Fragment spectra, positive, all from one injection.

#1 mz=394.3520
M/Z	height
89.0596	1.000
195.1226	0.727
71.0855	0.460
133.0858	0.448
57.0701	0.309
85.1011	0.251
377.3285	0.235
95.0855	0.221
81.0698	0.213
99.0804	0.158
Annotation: Ion C21H48NO5+, likely [M+NH4]+ of C21H44O5; structure open. Likely class: Organooxygen compounds. Estimated probability 0.94. Eluted at 468 s.
Peaks: m/z 57.0701 C4H9+; m/z 71.0855 C5H11+; m/z 81.0698 C6H9+; m/z 85.1011 C6H13+; m/z 95.0855 C7H11+; m/z 99.0804 C6H11O+; m/z 195.1226 C8H19O5+
Ranked candidates for C21H44O5 [M+NH4]+: 2-[2-[2-(2-tridecoxyethoxy)ethoxy]ethoxy]ethanol, CCCCCCCCCCCCCOCCOCCOCCOCCO, p=0.30; 2-[2-[2-[2-(11-methyldodecoxy)ethoxy]ethoxy]ethoxy]ethanol, CC(C)CCCCCCCCCCOCCOCCOCCOCCO, p=0.05; something else, p=0.65

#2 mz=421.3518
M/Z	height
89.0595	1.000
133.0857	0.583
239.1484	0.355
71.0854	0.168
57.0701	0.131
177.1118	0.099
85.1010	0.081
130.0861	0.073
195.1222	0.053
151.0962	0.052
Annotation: Ion C23H49O6+, likely [M+H]+ of C23H48O6; structure open. Likely class: Organooxygen compounds. Estimated probability 0.96. Eluted at 455 s.
Peaks: m/z 57.0701 C4H9+; m/z 71.0854 C5H11+; m/z 85.1010 C6H13+; m/z 151.0962 C6H15O4+; m/z 195.1222 C8H19O5+; m/z 239.1484 C10H23O6+
Ranked candidates for C23H48O6 [M+H]+: 2-[2-[2-[2-(2-tridecoxyethoxy)ethoxy]ethoxy]ethoxy]ethanol, CCCCCCCCCCCCCOCCOCCOCCOCCOCCO, p=0.16; CCCCCCCCCCCC(C)OCCOCCOCCOCCOCCO (in silico), p=0.08; something else, p=0.76

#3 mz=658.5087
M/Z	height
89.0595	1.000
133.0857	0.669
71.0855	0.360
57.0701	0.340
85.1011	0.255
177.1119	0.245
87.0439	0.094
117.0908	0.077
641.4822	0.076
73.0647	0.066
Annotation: Composition C33H72NO11+; not identified further. Likely class: Organooxygen compounds. Estimated probability 1.00. Eluted at 442 s.
Peaks: m/z 57.0701 C4H9+; m/z 71.0855 C5H11+; m/z 73.0647 C4H9O+; m/z 85.1011 C6H13+; m/z 87.0439 C4H7O2+; m/z 89.0595 C4H9O2+; m/z 117.0908 C6H13O2+; m/z 133.0857 C6H13O3+; m/z 177.1119 C8H17O4+; m/z 641.4822 C33H69O11+ (NH3 lost)

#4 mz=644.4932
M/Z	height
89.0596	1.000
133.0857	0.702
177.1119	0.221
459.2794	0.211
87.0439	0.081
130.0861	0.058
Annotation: Composition C32H70NO11+; not identified further. Likely class: Organooxygen compounds. Estimated probability 0.96. Eluted at 427 s.
Peaks: m/z 87.0439 C4H7O2+; m/z 89.0596 C4H9O2+; m/z 133.0857 C6H13O3+; m/z 177.1119 C8H17O4+; m/z 459.2794 C20H43O11+

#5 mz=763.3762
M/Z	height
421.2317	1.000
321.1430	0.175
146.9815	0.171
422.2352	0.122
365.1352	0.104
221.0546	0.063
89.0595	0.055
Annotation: Unknown. Eluted at 405 s.

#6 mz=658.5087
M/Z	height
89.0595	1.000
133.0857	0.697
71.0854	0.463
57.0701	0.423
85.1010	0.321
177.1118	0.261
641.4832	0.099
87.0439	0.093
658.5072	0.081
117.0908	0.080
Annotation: Composition C33H72NO11+; not identified further. Likely class: Organooxygen compounds. Estimated probability 1.00. Eluted at 431 s.
Peaks: m/z 57.0701 C4H9+; m/z 71.0854 C5H11+; m/z 85.1010 C6H13+; m/z 87.0439 C4H7O2+; m/z 89.0595 C4H9O2+; m/z 117.0908 C6H13O2+; m/z 133.0857 C6H13O3+; m/z 177.1118 C8H17O4+; m/z 641.4832 C33H69O11+ (NH3 lost); m/z 658.5072 precursor

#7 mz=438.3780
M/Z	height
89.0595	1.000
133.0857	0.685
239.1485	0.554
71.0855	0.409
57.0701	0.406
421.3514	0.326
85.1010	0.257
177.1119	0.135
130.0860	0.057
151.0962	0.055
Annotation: Ion C23H52NO6+, likely [M+NH4]+ of C23H48O6; structure open. Likely class: Organooxygen compounds. Estimated probability 0.99. Eluted at 446 s.
Peaks: m/z 57.0701 C4H9+; m/z 71.0855 C5H11+; m/z 85.1010 C6H13+; m/z 151.0962 C6H15O4+; m/z 239.1485 C10H23O6+; m/z 421.3514 C23H49O6+ (NH3 lost)
Ranked candidates for C23H48O6 [M+NH4]+: 2-[2-[2-[2-(2-tridecoxyethoxy)ethoxy]ethoxy]ethoxy]ethanol, CCCCCCCCCCCCCOCCOCCOCCOCCOCCO, p=0.30; something else, p=0.70

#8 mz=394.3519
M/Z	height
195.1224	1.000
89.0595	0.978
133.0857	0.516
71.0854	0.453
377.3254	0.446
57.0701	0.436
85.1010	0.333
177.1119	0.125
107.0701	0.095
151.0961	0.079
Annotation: Ion C21H48NO5+, likely [M+NH4]+ of C21H44O5; structure open. Likely class: Organooxygen compounds. Estimated probability 0.99. Eluted at 446 s.
Peaks: m/z 57.0701 C4H9+; m/z 71.0854 C5H11+; m/z 85.1010 C6H13+; m/z 107.0701 C4H11O3+; m/z 151.0961 C6H15O4+; m/z 195.1224 C8H19O5+; m/z 377.3254 C21H45O5+ (NH3 lost)
Ranked candidates for C21H44O5 [M+NH4]+: 2-[2-[2-(2-tridecoxyethoxy)ethoxy]ethoxy]ethanol, CCCCCCCCCCCCCOCCOCCOCCOCCO, p=0.30; 2-[2-[2-[2-(11-methyldodecoxy)ethoxy]ethoxy]ethoxy]ethanol, CC(C)CCCCCCCCCCOCCOCCOCCOCCO, p=0.05; something else, p=0.65

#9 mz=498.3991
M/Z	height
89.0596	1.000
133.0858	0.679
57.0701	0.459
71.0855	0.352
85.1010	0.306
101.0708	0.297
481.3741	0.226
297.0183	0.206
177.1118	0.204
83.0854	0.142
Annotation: Ion C25H56NO8+, likely [M+NH4]+ of C25H52O8; structure open. Likely class: Organooxygen compounds. Estimated probability 0.96. Eluted at 403 s.
Peaks: m/z 57.0701 C4H9+; m/z 71.0855 C5H11+; m/z 83.0854 C6H11+; m/z 85.1010 C6H13+; m/z 89.0596 C4H9O2+; m/z 133.0858 C6H13O3+; m/z 177.1118 C8H17O4+; m/z 481.3741 C25H53O8+ (NH3 lost)
Ranked candidates for C25H52O8 [M+NH4]+: CCCCCCCCCCCOCCOCCOCCOCCOCCOCCOCCO, p=0.47; something else, p=0.53

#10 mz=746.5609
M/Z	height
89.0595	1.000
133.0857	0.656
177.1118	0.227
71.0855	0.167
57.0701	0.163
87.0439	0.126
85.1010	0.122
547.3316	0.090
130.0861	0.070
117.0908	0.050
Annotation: Ion C37H80NO13+, likely [M+NH4]+ of C37H76O13; structure open. Likely class: Organooxygen compounds. Estimated probability 0.96. Eluted at 451 s.
Peaks: m/z 57.0701 C4H9+; m/z 71.0855 C5H11+; m/z 85.1010 C6H13+; m/z 87.0439 C4H7O2+; m/z 89.0595 C4H9O2+; m/z 117.0908 C6H13O2+; m/z 133.0857 C6H13O3+; m/z 177.1118 C8H17O4+; m/z 547.3316 C24H51O13+
Ranked candidates for C37H76O13 [M+NH4]+: CCCCCCCCCCCCCOCCOCCOCCOCCOCCOCCOCCOCCOCCOCCOCCOCCO, p=0.30; CC(C)CCCCCCCCCCOCCOCCOCCOCCOCCOCCOCCOCCOCCOCCOCCOCCO, p=0.06; something else, p=0.64

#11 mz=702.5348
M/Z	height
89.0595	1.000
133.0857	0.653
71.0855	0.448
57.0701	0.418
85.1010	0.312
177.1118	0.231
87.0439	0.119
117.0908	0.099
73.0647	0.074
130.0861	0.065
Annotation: Ion C35H76NO12+, likely [M+NH4]+ of C35H72O12; structure open. Likely class: Organooxygen compounds. Estimated probability 0.95. Eluted at 429 s.
Peaks: m/z 57.0701 C4H9+; m/z 71.0855 C5H11+; m/z 73.0647 C4H9O+; m/z 85.1010 C6H13+; m/z 87.0439 C4H7O2+; m/z 89.0595 C4H9O2+; m/z 117.0908 C6H13O2+; m/z 133.0857 C6H13O3+; m/z 177.1118 C8H17O4+
Ranked candidates for C35H72O12 [M+NH4]+: CCCCCCCCCCCCCOCCOCCOCCOCCOCCOCCOCCOCCOCCOCCOCCO, p=0.30; CC(C)CCCCCCCCCCOCCOCCOCCOCCOCCOCCOCCOCCOCCOCCOCCO, p=0.08; something else, p=0.62

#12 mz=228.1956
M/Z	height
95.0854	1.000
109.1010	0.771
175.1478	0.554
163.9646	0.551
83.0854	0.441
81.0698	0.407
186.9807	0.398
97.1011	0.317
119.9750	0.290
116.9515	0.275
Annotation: Composition C13H26NO2+; not identified further. Estimated probability 0.99. Eluted at 452 s.
Peaks: m/z 81.0698 C6H9+; m/z 83.0854 C6H11+; m/z 95.0854 C7H11+; m/z 97.1011 C7H13+; m/z 109.1010 C8H13+; m/z 175.1478 C13H19+ (2 H2O + NH3 lost)

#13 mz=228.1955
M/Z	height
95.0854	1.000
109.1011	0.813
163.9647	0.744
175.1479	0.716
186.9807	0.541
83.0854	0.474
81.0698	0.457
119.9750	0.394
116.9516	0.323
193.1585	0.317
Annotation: Composition C13H26NO2+; not identified further. Estimated probability 0.99. Eluted at 464 s.
Peaks: m/z 81.0698 C6H9+; m/z 83.0854 C6H11+; m/z 95.0854 C7H11+; m/z 109.1011 C8H13+; m/z 175.1479 C13H19+ (2 H2O + NH3 lost); m/z 193.1585 C13H21O+ (H2O + NH3 lost)

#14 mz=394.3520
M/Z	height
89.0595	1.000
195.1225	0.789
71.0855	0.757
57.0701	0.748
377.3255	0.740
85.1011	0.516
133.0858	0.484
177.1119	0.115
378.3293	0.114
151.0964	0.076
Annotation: Ion C21H48NO5+, likely [M+NH4]+ of C21H44O5; structure open. Likely class: Organooxygen compounds. Estimated probability 0.99. Eluted at 435 s.
Peaks: m/z 57.0701 C4H9+; m/z 71.0855 C5H11+; m/z 85.1011 C6H13+; m/z 151.0964 C6H15O4+; m/z 195.1225 C8H19O5+; m/z 377.3255 C21H45O5+ (NH3 lost)
Ranked candidates for C21H44O5 [M+NH4]+: 2-[2-[2-(2-tridecoxyethoxy)ethoxy]ethoxy]ethanol, CCCCCCCCCCCCCOCCOCCOCCOCCO, p=0.30; 2-[2-[2-[2-(11-methyldodecoxy)ethoxy]ethoxy]ethoxy]ethanol, CC(C)CCCCCCCCCCOCCOCCOCCOCCO, p=0.05; something else, p=0.65

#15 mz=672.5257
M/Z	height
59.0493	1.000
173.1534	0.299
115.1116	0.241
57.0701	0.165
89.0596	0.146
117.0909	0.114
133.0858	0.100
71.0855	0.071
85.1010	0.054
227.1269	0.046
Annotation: Ion C34H74NO11+, likely [M+NH4]+ of C34H70O11; structure open. Likely class: Organooxygen compounds. Estimated probability 0.97. Eluted at 453 s.
Peaks: m/z 57.0701 C4H9+; m/z 59.0493 C3H7O+; m/z 71.0855 C5H11+; m/z 85.1010 C6H13+; m/z 89.0596 C4H9O2+; m/z 115.1116 C7H15O+; m/z 117.0909 C6H13O2+; m/z 133.0858 C6H13O3+; m/z 173.1534 C10H21O2+; m/z 227.1269 C12H19O4+
Ranked candidates for C34H70O11 [M+NH4]+: CCCCOC(C)COC(C)COC(C)COC(C)COC(C)COC(C)COC(C)COC(C)COC(C)COC(C)CO, p=0.20; CCCCOCC(C)OCC(C)OCC(C)OCC(C)OCC(C)OCC(C)OCC(C)OCC(C)OCC(C)OCC(C)O (in silico), p=0.18; something else, p=0.62

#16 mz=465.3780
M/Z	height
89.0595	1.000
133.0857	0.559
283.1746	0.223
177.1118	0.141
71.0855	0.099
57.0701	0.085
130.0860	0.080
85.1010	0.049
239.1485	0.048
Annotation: Ion C25H53O7+, likely [M+H]+ of C25H52O7; structure open. Likely class: Organooxygen compounds. Estimated probability 0.97. Eluted at 454 s.
Peaks: m/z 57.0701 C4H9+; m/z 71.0855 C5H11+; m/z 85.1010 C6H13+; m/z 239.1485 C10H23O6+; m/z 283.1746 C12H27O7+
Ranked candidates for C25H52O7 [M+H]+: CCCCCCCCCCCCCOCCOCCOCCOCCOCCOCCO, p=0.18; CCCCCCCCCCCC(C)OCCOCCOCCOCCOCCOCCO (in silico), p=0.09; something else, p=0.73

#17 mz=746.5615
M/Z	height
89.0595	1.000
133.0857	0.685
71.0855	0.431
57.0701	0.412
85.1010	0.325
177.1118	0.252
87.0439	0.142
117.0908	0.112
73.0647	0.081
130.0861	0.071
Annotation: Ion C37H80NO13+, likely [M+NH4]+ of C37H76O13; structure open. Likely class: Organooxygen compounds. Estimated probability 0.97. Eluted at 429 s.
Peaks: m/z 57.0701 C4H9+; m/z 71.0855 C5H11+; m/z 73.0647 C4H9O+; m/z 85.1010 C6H13+; m/z 87.0439 C4H7O2+; m/z 89.0595 C4H9O2+; m/z 117.0908 C6H13O2+; m/z 133.0857 C6H13O3+; m/z 177.1118 C8H17O4+
Ranked candidates for C37H76O13 [M+NH4]+: CCCCCCCCCCCCCOCCOCCOCCOCCOCCOCCOCCOCCOCCOCCOCCOCCO, p=0.30; CC(C)CCCCCCCCCCOCCOCCOCCOCCOCCOCCOCCOCCOCCOCCOCCOCCO, p=0.06; something else, p=0.64

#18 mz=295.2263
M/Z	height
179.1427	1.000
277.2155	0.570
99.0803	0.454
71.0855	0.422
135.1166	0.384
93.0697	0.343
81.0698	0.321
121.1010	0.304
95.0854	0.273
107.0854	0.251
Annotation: Ion C18H31O3+, likely [M+H]+ of C18H30O3; structure open. Estimated probability 0.91. Eluted at 399 s.
Peaks: m/z 71.0855 C5H11+; m/z 81.0698 C6H9+; m/z 93.0697 C7H9+; m/z 95.0854 C7H11+; m/z 99.0803 C6H11O+; m/z 107.0854 C8H11+; m/z 121.1010 C9H13+; m/z 135.1166 C10H15+; m/z 179.1427 C12H19O+; m/z 277.2155 C18H29O2+ (H2O lost)

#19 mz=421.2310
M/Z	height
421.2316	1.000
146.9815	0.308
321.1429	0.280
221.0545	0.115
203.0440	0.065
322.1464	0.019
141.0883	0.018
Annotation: Composition C18H39NaO7P+; not identified further. Likely class: Organic phosphoric acids and derivatives. Estimated probability 1.00. Eluted at 405 s.
Peaks: m/z 141.0883 C6H14NaO2+; m/z 146.9815 C2H5NaO4P+; m/z 203.0440 C6H13NaO4P+; m/z 221.0545 C6H15NaO5P+; m/z 321.1429 C12H27NaO6P+; m/z 421.2316 precursor

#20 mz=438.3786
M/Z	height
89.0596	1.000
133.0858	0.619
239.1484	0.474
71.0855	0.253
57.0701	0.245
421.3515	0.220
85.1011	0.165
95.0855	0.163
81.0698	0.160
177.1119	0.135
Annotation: Ion C23H52NO6+, likely [M+NH4]+ of C23H48O6; structure open. Likely class: Organooxygen compounds. Estimated probability 0.91. Eluted at 467 s.
Peaks: m/z 57.0701 C4H9+; m/z 71.0855 C5H11+; m/z 81.0698 C6H9+; m/z 85.1011 C6H13+; m/z 95.0855 C7H11+; m/z 239.1484 C10H23O6+; m/z 421.3515 C23H49O6+ (NH3 lost)
Ranked candidates for C23H48O6 [M+NH4]+: 2-[2-[2-[2-(2-tridecoxyethoxy)ethoxy]ethoxy]ethoxy]ethanol, CCCCCCCCCCCCCOCCOCCOCCOCCOCCO, p=0.49; something else, p=0.51

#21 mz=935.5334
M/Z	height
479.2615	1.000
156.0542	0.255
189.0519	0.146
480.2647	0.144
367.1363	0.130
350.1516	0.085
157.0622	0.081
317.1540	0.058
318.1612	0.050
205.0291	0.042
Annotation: No confident match or formula. Eluted at 441 s.

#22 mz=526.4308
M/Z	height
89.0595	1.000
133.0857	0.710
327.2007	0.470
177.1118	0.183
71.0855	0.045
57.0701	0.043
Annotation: Ion C27H60NO8+, likely [M+NH4]+ of C27H56O8; structure open. Likely class: Organooxygen compounds. Estimated probability 0.99. Eluted at 454 s.
Peaks: m/z 57.0701 C4H9+; m/z 71.0855 C5H11+; m/z 327.2007 C14H31O8+
Ranked candidates for C27H56O8 [M+NH4]+: CCCCCCCCCCCCCOCCOCCOCCOCCOCCOCCOCCO, p=0.19; CCCCCCCCCCCC(C)OCCOCCOCCOCCOCCOCCOCCO (in silico), p=0.10; something else, p=0.71

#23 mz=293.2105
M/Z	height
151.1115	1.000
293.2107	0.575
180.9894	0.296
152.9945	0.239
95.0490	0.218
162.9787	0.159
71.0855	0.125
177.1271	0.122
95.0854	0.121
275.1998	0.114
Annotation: Composition C18H29O3+; not identified further. Estimated probability 1.00. Eluted at 447 s.
Peaks: m/z 71.0855 C5H11+; m/z 95.0490 C6H7O+; m/z 95.0854 C7H11+; m/z 151.1115 C10H15O+; m/z 177.1271 C12H17O+; m/z 275.1998 C18H27O2+ (H2O lost); m/z 293.2107 precursor

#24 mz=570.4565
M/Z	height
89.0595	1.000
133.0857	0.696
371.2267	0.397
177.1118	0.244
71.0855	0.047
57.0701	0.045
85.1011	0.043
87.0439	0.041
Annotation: Ion C29H64NO9+, likely [M+NH4]+ of C29H60O9; structure open. Likely class: Organooxygen compounds. Estimated probability 0.96. Eluted at 454 s.
Peaks: m/z 57.0701 C4H9+; m/z 71.0855 C5H11+; m/z 85.1011 C6H13+; m/z 87.0439 C4H7O2+; m/z 89.0595 C4H9O2+; m/z 133.0857 C6H13O3+; m/z 177.1118 C8H17O4+; m/z 371.2267 C16H35O9+
Ranked candidates for C29H60O9 [M+NH4]+: CCCCCCCCCCCC(C)OCCOCCOCCOCCOCCOCCOCCOCCO, p=0.26; CCCCCCCCCCCCCOCCOCCOCCOCCOCCOCCOCCOCCO, p=0.14; CCCCCCCCCCC(CC)OCCOCCOCCOCCOCCOCCOCCOCCO (in silico), p=0.04; CCCCCCC(CCCCCC)OCCOCCOCCOCCOCCOCCOCCOCCO (in silico), p=0.03; something else, p=0.53

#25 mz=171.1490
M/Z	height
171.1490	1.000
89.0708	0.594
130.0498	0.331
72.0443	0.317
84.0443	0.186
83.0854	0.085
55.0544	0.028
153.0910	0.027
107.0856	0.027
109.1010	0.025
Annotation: Ion C9H19N2O+, likely [M+H]+ of C9H18N2O; structure open. Estimated probability 0.92. Eluted at 465 s.
Peaks: m/z 55.0544 C4H7+; m/z 72.0443 C3H6NO+ (C6H13N lost); m/z 83.0854 C6H11+ (C3H8N2O lost); m/z 84.0443 C4H6NO+ (C5H13N lost); m/z 89.0708 C3H9N2O+ (C6H10 lost); m/z 107.0856 C8H11+ (CH8N2O lost); m/z 109.1010 C8H13+ (CH6N2O lost); m/z 171.1490 precursor
Ranked candidates for C9H18N2O [M+H]+: 3-Cyclohexyl-1,1-dimethylurea, CN(C)C(=O)NC1CCCCC1, p=0.14; something else, p=0.86

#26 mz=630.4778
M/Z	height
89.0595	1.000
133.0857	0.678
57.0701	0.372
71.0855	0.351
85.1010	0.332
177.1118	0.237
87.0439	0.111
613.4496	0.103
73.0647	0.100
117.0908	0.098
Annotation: Composition C31H68NO11+; not identified further. Likely class: Organooxygen compounds. Estimated probability 1.00. Eluted at 402 s.
Peaks: m/z 57.0701 C4H9+; m/z 71.0855 C5H11+; m/z 73.0647 C4H9O+; m/z 85.1010 C6H13+; m/z 87.0439 C4H7O2+; m/z 89.0595 C4H9O2+; m/z 117.0908 C6H13O2+; m/z 133.0857 C6H13O3+; m/z 177.1118 C8H17O4+; m/z 613.4496 C31H65O11+ (NH3 lost)

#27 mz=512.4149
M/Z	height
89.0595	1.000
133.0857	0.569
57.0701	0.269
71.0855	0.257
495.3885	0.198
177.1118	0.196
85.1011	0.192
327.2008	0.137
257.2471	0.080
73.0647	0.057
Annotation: Composition C26H58NO8+; not identified further. Likely class: Organooxygen compounds. Estimated probability 1.00. Eluted at 440 s.
Peaks: m/z 57.0701 C4H9+; m/z 71.0855 C5H11+; m/z 73.0647 C4H9O+; m/z 85.1011 C6H13+; m/z 89.0595 C4H9O2+; m/z 133.0857 C6H13O3+; m/z 177.1118 C8H17O4+; m/z 257.2471 C16H33O2+; m/z 327.2008 C14H31O8+; m/z 495.3885 C26H55O8+ (NH3 lost)

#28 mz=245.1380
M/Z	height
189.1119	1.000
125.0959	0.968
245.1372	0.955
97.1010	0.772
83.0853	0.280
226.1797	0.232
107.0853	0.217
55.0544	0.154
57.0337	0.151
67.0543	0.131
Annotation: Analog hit: Diethyl 2-methyl-3-oxosuccinate | CCOC(=O)C(=O)C(C)C(=O)OCC | [M+H]+ | delta +42.0470 | +C3H6. 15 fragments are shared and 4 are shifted. Ion C12H21O5+, neutral C12H20O5. The scaffold is a hypothesis. Eluted at 419 s.
Peaks: m/z 55.0544 C4H7+; m/z 57.0337 C3H5O+; m/z 67.0543 C5H7+; m/z 83.0853 C6H11+; m/z 97.1010 C7H13+; m/z 107.0853 C8H11+; m/z 125.0959 C8H13O+; m/z 189.1119 C9H17O4+ (C3H4O lost); m/z 245.1372 precursor

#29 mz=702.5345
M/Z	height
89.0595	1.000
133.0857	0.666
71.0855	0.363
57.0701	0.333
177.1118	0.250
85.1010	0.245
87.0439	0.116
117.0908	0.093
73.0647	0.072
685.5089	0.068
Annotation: Ion C35H76NO12+, likely [M+NH4]+ of C35H72O12; structure open. Likely class: Organooxygen compounds. Estimated probability 0.95. Eluted at 440 s.
Peaks: m/z 57.0701 C4H9+; m/z 71.0855 C5H11+; m/z 73.0647 C4H9O+; m/z 85.1010 C6H13+; m/z 87.0439 C4H7O2+; m/z 89.0595 C4H9O2+; m/z 117.0908 C6H13O2+; m/z 133.0857 C6H13O3+; m/z 177.1118 C8H17O4+; m/z 685.5089 C35H73O12+ (NH3 lost)
Ranked candidates for C35H72O12 [M+NH4]+: CCCCCCCCCCCCCOCCOCCOCCOCCOCCOCCOCCOCCOCCOCCOCCO, p=0.30; CC(C)CCCCCCCCCCOCCOCCOCCOCCOCCOCCOCCOCCOCCOCCOCCO, p=0.08; something else, p=0.62

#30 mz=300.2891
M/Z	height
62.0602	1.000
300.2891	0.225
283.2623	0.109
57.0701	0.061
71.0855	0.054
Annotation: Putatively Palmitoylethanolamide (C18H37NO2, [M+H]+): CCCCCCCCCCCCCCCC(=O)NCCO The spectrum does not place double bonds or branches. Compound class: Carboximidic acids and derivatives. Eluted at 445 s.
Peaks: m/z 57.0701 C4H9+; m/z 62.0602 C2H8NO+; m/z 71.0855 C5H11+; m/z 283.2623 C18H35O2+ (NH3 lost); m/z 300.2891 precursor

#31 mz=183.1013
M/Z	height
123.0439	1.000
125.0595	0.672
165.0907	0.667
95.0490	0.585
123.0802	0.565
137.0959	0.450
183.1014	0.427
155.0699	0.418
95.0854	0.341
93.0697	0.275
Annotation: Ion C10H15O3+, likely [M+H]+ of C10H14O3; structure open. Estimated probability 0.91. Eluted at 400 s.
Peaks: m/z 93.0697 C7H9+ (C3H6O3 lost); m/z 95.0490 C6H7O+ (C4H8O2 lost); m/z 95.0854 C7H11+ (C3H4O3 lost); m/z 123.0439 C7H7O2+ (C3H8O lost); m/z 123.0802 C8H11O+ (C2H4O2 lost); m/z 125.0595 C7H9O2+ (C3H6O lost); m/z 137.0959 C9H13O+ (CH2O2 lost); m/z 155.0699 C8H11O3+ (C2H4 lost); m/z 165.0907 C10H13O2+ (H2O lost); m/z 183.1014 precursor

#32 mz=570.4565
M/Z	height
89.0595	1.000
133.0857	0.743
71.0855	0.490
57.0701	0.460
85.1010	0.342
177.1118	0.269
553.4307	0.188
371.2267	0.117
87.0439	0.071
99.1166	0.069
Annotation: Composition C29H64NO9+; not identified further. Likely class: Organooxygen compounds. Estimated probability 1.00. Eluted at 432 s.
Peaks: m/z 57.0701 C4H9+; m/z 71.0855 C5H11+; m/z 85.1010 C6H13+; m/z 87.0439 C4H7O2+; m/z 89.0595 C4H9O2+; m/z 99.1166 C7H15+; m/z 133.0857 C6H13O3+; m/z 177.1118 C8H17O4+; m/z 371.2267 C16H35O9+; m/z 553.4307 C29H61O9+ (NH3 lost)

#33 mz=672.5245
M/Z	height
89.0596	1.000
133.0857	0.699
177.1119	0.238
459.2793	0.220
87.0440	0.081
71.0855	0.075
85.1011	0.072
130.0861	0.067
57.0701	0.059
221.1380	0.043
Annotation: Ion C34H74NO11+, likely [M+NH4]+ of C34H70O11; structure open. Likely class: Organooxygen compounds. Estimated probability 0.91. Eluted at 470 s.
Peaks: m/z 57.0701 C4H9+; m/z 71.0855 C5H11+; m/z 85.1011 C6H13+; m/z 87.0440 C4H7O2+; m/z 89.0596 C4H9O2+; m/z 133.0857 C6H13O3+; m/z 177.1119 C8H17O4+; m/z 221.1380 C10H21O5+; m/z 459.2793 C20H43O11+
Ranked candidates for C34H70O11 [M+NH4]+: CCCCCCCCCCCCCCOCCOCCOCCOCCOCCOCCOCCOCCOCCOCCO, p=0.28; CCCCCCCCCCCCC(C)OCCOCCOCCOCCOCCOCCOCCOCCOCCOCCO (in silico), p=0.05; something else, p=0.67

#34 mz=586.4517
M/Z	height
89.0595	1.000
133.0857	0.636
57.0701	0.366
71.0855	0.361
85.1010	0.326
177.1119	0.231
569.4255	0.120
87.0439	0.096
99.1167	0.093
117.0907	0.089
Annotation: Composition C29H64NO10+; not identified further. Likely class: Organooxygen compounds. Estimated probability 1.00. Eluted at 402 s.
Peaks: m/z 57.0701 C4H9+; m/z 71.0855 C5H11+; m/z 85.1010 C6H13+; m/z 87.0439 C4H7O2+; m/z 89.0595 C4H9O2+; m/z 99.1167 C7H15+; m/z 117.0907 C6H13O2+; m/z 133.0857 C6H13O3+; m/z 177.1119 C8H17O4+; m/z 569.4255 C29H61O10+ (NH3 lost)

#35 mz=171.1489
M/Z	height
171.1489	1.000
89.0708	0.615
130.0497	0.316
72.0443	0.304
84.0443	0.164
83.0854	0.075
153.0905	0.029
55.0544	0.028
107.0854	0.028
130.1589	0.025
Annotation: Ion C9H19N2O+, likely [M+H]+ of C9H18N2O; structure open. Estimated probability 0.93. Eluted at 454 s.
Peaks: m/z 55.0544 C4H7+; m/z 72.0443 C3H6NO+ (C6H13N lost); m/z 83.0854 C6H11+ (C3H8N2O lost); m/z 84.0443 C4H6NO+ (C5H13N lost); m/z 89.0708 C3H9N2O+ (C6H10 lost); m/z 107.0854 C8H11+ (CH8N2O lost); m/z 171.1489 precursor
Ranked candidates for C9H18N2O [M+H]+: 3-Cyclohexyl-1,1-dimethylurea, CN(C)C(=O)NC1CCCCC1, p=0.14; something else, p=0.86

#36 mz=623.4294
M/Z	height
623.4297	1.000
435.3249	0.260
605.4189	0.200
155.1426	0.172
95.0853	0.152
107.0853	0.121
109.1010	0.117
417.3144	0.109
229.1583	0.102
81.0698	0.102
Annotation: Tentative composition C39H59O6+. Estimated probability 0.59. Eluted at 446 s.
Peaks: m/z 81.0698 C6H9+; m/z 95.0853 C7H11+; m/z 107.0853 C8H11+; m/z 109.1010 C8H13+; m/z 155.1426 C10H19O+; m/z 229.1583 C16H21O+; m/z 417.3144 C30H41O+; m/z 435.3249 C30H43O2+; m/z 605.4189 C39H57O5+ (H2O lost); m/z 623.4297 precursor

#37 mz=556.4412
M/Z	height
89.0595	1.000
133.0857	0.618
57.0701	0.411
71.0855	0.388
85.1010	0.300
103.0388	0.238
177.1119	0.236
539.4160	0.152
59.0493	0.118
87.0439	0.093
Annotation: Composition C28H62NO9+; not identified further. Likely class: Organooxygen compounds. Estimated probability 1.00. Eluted at 420 s.
Peaks: m/z 57.0701 C4H9+; m/z 59.0493 C3H7O+; m/z 71.0855 C5H11+; m/z 85.1010 C6H13+; m/z 87.0439 C4H7O2+; m/z 89.0595 C4H9O2+; m/z 103.0388 C4H7O3+; m/z 133.0857 C6H13O3+; m/z 177.1119 C8H17O4+; m/z 539.4160 C28H59O9+ (NH3 lost)

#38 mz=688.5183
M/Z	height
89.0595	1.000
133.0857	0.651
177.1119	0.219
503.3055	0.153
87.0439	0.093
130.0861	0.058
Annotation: Tentative composition C34H74NO12+. Likely class: Organooxygen compounds. Estimated probability 0.89. Eluted at 426 s.
Peaks: m/z 87.0439 C4H7O2+; m/z 89.0595 C4H9O2+; m/z 133.0857 C6H13O3+; m/z 177.1119 C8H17O4+; m/z 503.3055 C22H47O12+

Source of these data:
Source given for the study: built environment
Acquired on: Q Exactive
Setting: teaching building
Material: cloth surface swab
Method: C18 positive ESI Q Exactive Plus
Extract: 50% ethanol
Surface location: elevatorFloor
Dataset: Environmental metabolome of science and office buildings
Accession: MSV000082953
